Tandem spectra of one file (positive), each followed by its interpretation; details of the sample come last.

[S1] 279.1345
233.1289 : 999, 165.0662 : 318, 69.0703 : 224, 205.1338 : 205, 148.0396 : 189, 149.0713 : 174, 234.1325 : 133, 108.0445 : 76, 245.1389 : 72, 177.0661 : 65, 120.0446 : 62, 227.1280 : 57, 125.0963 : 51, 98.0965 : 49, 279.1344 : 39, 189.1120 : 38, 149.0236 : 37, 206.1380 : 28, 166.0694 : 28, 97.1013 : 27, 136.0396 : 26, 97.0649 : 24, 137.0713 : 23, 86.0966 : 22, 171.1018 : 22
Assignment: Fragment formulas: 233.1289 C13H17N2O2+, 165.0662 C8H9N2O2+, 69.0703 C5H9+. Ion formula C14H19N2O4+; adduct and structure open. Class: Carboxylic acids and derivatives. Estimated probability 0.99. RT 2.7 min.

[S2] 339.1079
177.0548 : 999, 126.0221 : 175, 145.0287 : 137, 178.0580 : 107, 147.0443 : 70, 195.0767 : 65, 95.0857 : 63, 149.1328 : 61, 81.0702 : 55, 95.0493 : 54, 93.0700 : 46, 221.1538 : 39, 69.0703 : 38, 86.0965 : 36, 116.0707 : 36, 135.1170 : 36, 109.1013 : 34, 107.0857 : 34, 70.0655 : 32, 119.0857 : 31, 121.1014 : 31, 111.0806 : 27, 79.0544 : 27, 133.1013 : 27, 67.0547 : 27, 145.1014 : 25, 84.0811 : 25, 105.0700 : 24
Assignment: Ion formula C16H19O8+; adduct and structure open. Estimated probability 1.00. RT 2.7 min.

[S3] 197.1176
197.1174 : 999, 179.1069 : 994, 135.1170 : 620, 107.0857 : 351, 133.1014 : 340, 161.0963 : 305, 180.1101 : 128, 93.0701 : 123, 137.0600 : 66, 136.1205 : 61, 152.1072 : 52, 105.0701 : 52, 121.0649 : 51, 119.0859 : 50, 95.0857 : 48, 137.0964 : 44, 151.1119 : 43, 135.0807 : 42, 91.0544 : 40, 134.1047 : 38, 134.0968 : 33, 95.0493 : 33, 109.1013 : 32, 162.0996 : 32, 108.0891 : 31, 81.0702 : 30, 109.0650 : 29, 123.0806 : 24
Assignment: Fragments: 179.1069 C11H15O2+, 135.1170 C10H15+, 107.0857 C8H11+. [M+H]+, C11H16O3, CC1(C)CC(O)CC2(C)OC(=O)C=C12, Loliolide [level 2]. Belongs to Organoheterocyclic compounds > Benzofurans. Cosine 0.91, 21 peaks. RT 2.7 min.

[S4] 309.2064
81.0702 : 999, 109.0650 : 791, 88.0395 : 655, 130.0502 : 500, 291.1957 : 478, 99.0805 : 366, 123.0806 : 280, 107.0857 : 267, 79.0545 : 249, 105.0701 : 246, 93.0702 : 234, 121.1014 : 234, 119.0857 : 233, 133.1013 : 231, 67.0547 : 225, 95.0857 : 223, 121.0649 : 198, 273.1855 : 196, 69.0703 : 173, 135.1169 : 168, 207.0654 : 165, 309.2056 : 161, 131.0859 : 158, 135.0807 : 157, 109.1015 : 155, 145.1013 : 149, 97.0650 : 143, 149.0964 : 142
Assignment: Fragment formulas: 291.1957 C18H27O3+, 109.0650 C7H9O+, 81.0702 C6H9+. Ion formula C18H29O4+; adduct and structure open. Estimated probability 1.00. RT 2.7 min.

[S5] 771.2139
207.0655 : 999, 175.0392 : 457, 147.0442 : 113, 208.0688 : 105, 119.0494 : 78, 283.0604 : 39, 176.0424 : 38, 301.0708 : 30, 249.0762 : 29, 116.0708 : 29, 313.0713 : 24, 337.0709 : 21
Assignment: Fragment formulas: 207.0655 C11H11O4+, 175.0392 C10H7O3+. Ion formula C37H39O18+; adduct and structure open. Class: Flavonoids. Estimated probability 0.99. RT 2.7 min.

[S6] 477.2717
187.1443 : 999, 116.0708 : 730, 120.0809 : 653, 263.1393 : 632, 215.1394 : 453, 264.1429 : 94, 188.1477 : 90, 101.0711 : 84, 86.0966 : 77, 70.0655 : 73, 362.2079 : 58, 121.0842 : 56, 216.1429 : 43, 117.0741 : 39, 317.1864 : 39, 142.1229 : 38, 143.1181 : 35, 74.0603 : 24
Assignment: Fragment formulas: 263.1393 C14H19N2O3+, 187.1443 C9H19N2O2+, 120.0809 C8H10N+, 116.0708 C5H10NO2+. C24H37N4O6+; most likely C24H36N4O6 as [M+H]+. No structure assigned. Class: Polypeptides. Estimated probability 0.99. RT 2.7 min.
Structure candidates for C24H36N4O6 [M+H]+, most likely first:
- CCC(C)C(NC(=O)C(N)C(C)O)C(=O)NC(Cc1ccccc1)C(=O)N1CCCC1C(=O)O (in silico): 0.19
- CC(C)CC(NC(=O)C(N)C(C)O)C(=O)NC(Cc1ccccc1)C(=O)N1CCCC1C(=O)O (in silico): 0.03
- not listed: 0.78

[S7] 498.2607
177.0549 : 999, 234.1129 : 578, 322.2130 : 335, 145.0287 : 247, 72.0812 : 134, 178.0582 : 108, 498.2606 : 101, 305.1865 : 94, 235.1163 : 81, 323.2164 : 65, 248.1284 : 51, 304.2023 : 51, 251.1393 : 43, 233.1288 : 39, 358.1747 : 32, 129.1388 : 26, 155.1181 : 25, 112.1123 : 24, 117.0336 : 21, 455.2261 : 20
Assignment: The precursor loses C10H8O3 (a feruloyl unit) to 322.2130. Diagnostic: 177.0549 feruloyl acylium. Formula C27H35N3O6, ion [M+H]+. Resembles Di-feruloyl-spermidine (COc1cc(C=CC(=O)NCCCCNCCCNC(=O)C=Cc2ccc(O)c(OC)c2)ccc1O) but not peak for peak; possibly an isomer. Belongs to Benzenoids > Phenols. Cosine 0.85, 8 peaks. RT 2.7 min.

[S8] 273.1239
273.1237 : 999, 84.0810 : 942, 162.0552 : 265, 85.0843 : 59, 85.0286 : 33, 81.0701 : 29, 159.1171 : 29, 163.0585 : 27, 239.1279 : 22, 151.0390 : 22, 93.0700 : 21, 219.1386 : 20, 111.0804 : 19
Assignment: Peaks explained: 162.0552 C9H8NO2+, 84.0810 C5H10N+. C15H17N2O3+; most likely C15H16N2O3 as [M+H]+. No structure assigned. Estimated probability 0.95. RT 2.8 min.

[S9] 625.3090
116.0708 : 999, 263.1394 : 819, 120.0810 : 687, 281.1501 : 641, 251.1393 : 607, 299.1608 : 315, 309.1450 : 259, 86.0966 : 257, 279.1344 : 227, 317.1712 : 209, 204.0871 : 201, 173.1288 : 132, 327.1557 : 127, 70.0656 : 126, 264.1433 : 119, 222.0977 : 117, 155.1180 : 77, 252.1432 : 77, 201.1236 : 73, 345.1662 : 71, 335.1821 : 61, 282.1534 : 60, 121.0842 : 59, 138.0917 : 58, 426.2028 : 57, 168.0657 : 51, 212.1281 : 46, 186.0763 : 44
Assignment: Fragment formulas: 263.1394 C14H19N2O3+, 116.0708 C5H10NO2+. C29H45N4O11+; most likely C29H44N4O11 as [M+H]+. No structure assigned. Estimated probability 0.94. RT 2.8 min.
Structure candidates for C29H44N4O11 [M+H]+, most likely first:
- CCC(C)C(NC(=O)C(CO)NCC(=O)C(O)C(O)C(O)CO)C(=O)NC(Cc1ccccc1)C(=O)N1CCCC1C(=O)O (in silico): 0.07
- CC(C)CC(NC(=O)C(CO)NCC(=O)C(O)C(O)C(O)CO)C(=O)NC(Cc1ccccc1)C(=O)N1CCCC1C(=O)O (in silico): 0.05
- not listed: 0.88

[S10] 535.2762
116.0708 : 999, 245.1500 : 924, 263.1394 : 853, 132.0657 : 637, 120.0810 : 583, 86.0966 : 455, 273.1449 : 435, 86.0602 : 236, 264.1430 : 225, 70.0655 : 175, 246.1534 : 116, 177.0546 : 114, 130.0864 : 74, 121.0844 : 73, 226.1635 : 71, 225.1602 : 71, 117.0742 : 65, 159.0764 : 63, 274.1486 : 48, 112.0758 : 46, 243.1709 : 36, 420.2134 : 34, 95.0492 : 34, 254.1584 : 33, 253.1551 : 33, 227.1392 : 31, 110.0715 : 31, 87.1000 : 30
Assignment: Fragments: 263.1394 C14H19N2O3+, 245.1500 C11H21N2O4+, 116.0708 C5H10NO2+. C26H39N4O8+; most likely C26H38N4O8 as [M+H]+. No structure assigned. Estimated probability 0.93. RT 2.8 min.

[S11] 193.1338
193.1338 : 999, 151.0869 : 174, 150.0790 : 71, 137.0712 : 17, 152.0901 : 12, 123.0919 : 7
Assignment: C11H17N2O+; most likely C11H16N2O as [M+H]+. No structure assigned. Estimated probability 0.95. RT 2.8 min.
Structure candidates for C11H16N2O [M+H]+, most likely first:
- Le-pyrrolopyrazine B, CC(C)Cc1ncc2n(c1=O)CCC2: 0.50
- not listed: 0.50

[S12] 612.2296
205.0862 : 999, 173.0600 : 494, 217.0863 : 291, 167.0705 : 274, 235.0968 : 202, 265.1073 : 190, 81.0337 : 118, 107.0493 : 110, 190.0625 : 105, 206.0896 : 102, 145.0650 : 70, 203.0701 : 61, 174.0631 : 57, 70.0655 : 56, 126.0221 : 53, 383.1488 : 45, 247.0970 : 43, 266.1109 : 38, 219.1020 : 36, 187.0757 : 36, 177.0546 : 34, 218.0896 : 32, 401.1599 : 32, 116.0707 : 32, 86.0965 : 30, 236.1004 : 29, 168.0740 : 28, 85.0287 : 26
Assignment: Peaks explained: 217.0863 C13H13O3+, 205.0862 C12H13O3+, 173.0600 C11H9O2+, 167.0705 C9H11O3+. C28H38NO14+; most likely C28H34O14 as [M+NH4]+. No structure assigned. Class: Lignan glycosides. Estimated probability 0.98. RT 2.8 min.
Structure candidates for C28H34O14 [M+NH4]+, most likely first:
- COc1cc(C2OCC3C(c4cc(OC)c(OC5OC(C(=O)O)C(O)C(O)C5O)c(OC)c4)OCC23)cc(OC)c1O (in silico): 0.10
- not listed: 0.90

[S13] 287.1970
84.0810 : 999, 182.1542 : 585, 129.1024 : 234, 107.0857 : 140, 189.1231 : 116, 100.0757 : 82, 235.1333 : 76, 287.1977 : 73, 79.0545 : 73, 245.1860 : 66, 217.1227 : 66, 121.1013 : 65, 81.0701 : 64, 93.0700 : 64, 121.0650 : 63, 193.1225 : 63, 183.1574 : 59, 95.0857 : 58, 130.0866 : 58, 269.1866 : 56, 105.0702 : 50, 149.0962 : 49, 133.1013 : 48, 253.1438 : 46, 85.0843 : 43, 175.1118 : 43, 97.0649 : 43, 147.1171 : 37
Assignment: Peaks explained: 189.1231 C8H17N2O3+, 182.1542 C11H20NO+, 129.1024 C6H13N2O+, 107.0857 C8H11+, 100.0757 C5H10NO+, 84.0810 C5H10N+. Ion formula C14H27N2O4+; adduct and structure open. Class: Carboxylic acids and derivatives. Estimated probability 1.00. RT 2.8 min.

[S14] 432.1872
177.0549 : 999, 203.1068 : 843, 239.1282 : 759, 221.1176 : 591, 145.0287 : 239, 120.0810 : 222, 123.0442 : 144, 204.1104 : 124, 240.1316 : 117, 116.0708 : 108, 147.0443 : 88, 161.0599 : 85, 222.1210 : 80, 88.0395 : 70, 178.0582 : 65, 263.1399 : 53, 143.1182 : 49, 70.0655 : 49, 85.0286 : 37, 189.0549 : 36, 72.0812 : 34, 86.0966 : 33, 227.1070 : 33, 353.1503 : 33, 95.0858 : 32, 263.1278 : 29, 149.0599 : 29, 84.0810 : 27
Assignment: Assigned ions: 239.1282 C13H19O4+, 203.1068 C13H15O2+, 177.0549 C10H9O3+. Ion formula C19H30NO10+; adduct and structure open. Estimated probability 0.97. RT 2.8 min.

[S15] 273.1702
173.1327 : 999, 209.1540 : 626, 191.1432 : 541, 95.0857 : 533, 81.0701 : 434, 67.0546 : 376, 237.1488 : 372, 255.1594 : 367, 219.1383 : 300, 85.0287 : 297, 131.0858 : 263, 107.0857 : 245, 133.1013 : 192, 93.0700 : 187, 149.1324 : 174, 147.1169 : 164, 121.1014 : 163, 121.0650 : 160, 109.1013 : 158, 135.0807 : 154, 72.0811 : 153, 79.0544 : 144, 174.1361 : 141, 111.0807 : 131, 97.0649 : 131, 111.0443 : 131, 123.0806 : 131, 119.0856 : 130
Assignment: Fragment formulas: 209.1540 C13H21O2+, 191.1432 C13H19O+, 173.1327 C13H17+, 95.0857 C7H11+. C14H25O5+; most likely C14H24O5 as [M+H]+. No structure assigned. Estimated probability 0.96. RT 2.8 min.

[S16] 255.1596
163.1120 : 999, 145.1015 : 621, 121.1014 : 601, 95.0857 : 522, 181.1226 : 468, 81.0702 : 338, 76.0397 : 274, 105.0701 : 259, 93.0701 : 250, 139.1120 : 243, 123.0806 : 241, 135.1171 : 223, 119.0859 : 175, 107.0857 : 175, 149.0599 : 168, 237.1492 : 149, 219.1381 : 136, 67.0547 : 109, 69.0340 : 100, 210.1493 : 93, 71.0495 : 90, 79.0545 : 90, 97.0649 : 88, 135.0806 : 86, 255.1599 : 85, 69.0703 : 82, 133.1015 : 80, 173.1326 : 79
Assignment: Assigned ions: 163.1120 C11H15O+, 145.1015 C11H13+. Ion formula C14H23O4+; adduct and structure open. Estimated probability 1.00. RT 2.9 min.

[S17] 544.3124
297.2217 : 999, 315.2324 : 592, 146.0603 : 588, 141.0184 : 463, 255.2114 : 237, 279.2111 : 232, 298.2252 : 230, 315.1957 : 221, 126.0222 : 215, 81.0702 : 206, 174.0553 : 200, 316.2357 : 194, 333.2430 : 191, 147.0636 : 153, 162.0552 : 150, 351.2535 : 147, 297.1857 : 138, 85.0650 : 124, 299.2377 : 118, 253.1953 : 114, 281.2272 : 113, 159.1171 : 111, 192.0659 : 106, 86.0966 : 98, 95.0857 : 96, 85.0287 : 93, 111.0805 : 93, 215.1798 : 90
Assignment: Ion formula C27H46NO10+; adduct and structure open. Class: Steroids and steroid derivatives. Estimated probability 0.94. RT 2.9 min.

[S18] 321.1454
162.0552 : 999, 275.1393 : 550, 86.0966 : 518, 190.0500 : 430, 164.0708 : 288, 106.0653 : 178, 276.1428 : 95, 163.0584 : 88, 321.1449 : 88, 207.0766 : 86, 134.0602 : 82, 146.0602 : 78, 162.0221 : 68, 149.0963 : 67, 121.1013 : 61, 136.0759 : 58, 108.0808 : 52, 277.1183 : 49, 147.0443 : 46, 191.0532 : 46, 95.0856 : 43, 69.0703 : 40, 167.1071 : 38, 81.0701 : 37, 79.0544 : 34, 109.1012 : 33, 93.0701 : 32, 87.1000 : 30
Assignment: Main product ions: 275.1393 C15H19N2O3+, 190.0500 C10H8NO3+, 164.0708 C9H10NO2+, 162.0552 C9H8NO2+, 106.0653 C7H8N+, 86.0966 C5H12N+. C16H21N2O5+; most likely C16H20N2O5 as [M+H]+. No structure assigned. Class: Carboxylic acids and derivatives. Estimated probability 0.94. RT 2.9 min.

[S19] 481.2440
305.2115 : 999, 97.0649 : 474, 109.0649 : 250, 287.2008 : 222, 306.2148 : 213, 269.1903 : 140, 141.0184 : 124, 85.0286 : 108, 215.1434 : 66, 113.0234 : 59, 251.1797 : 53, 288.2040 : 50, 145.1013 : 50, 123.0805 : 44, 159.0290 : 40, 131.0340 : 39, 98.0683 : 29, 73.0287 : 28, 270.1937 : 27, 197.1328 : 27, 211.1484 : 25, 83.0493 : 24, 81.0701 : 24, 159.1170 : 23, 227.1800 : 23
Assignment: Fragments: 305.2115 C19H29O3+, 287.2008 C19H27O2+, 109.0649 C7H9O+, 97.0649 C6H9O+. C25H37O9+; most likely C25H36O9 as [M+H]+. No structure assigned. Class: Steroids and steroid derivatives. Estimated probability 0.97. RT 2.9 min.

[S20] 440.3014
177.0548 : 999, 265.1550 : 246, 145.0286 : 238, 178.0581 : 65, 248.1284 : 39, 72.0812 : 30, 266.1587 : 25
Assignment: Not annotated. RT 2.9 min.

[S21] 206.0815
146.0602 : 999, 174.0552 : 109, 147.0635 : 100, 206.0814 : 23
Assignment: Peaks explained: 174.0552 C10H8NO2+, 146.0602 C9H8NO+. C11H12NO3+; most likely C11H11NO3 as [M+H]+. No structure assigned. Estimated probability 0.98. RT 2.9 min.
Structure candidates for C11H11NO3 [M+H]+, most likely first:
- Methyl oxindole-3-acetate, COC(=O)CC1C(=O)Nc2ccccc21: 0.40
- not listed: 0.60

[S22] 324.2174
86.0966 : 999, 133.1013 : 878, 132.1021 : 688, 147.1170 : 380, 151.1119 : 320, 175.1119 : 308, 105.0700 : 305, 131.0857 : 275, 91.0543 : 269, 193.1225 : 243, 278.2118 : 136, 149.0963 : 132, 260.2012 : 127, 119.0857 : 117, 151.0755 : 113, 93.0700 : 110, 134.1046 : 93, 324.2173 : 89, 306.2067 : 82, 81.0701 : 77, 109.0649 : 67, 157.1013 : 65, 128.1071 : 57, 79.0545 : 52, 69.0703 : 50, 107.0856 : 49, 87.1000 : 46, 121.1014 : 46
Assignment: Fragment formulas: 175.1119 C12H15O+, 151.1119 C10H15O+, 147.1170 C11H15+, 133.1013 C10H13+, 132.1021 C6H14NO2+, 86.0966 C5H12N+. Level 3: C18H29NO4 | [M+H]+ | JA-L-Ile or isomer | CCC=CCC1C(=O)CCC1CC(=O)NC(C(=O)O)C(C)CC. (Organic acids and derivatives / Carboxylic acids and derivatives). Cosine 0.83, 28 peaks. RT 2.9 min.

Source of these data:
Organism: Mus musculus
Instrument: Q Exactive
Preparation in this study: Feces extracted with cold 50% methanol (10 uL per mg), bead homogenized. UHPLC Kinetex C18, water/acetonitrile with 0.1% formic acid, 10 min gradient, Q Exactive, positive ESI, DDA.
Method: C18 positive mode DDA Q Exactive
Material: feces
Dataset: Maternal Infant Mouse Antibiotics
MassIVE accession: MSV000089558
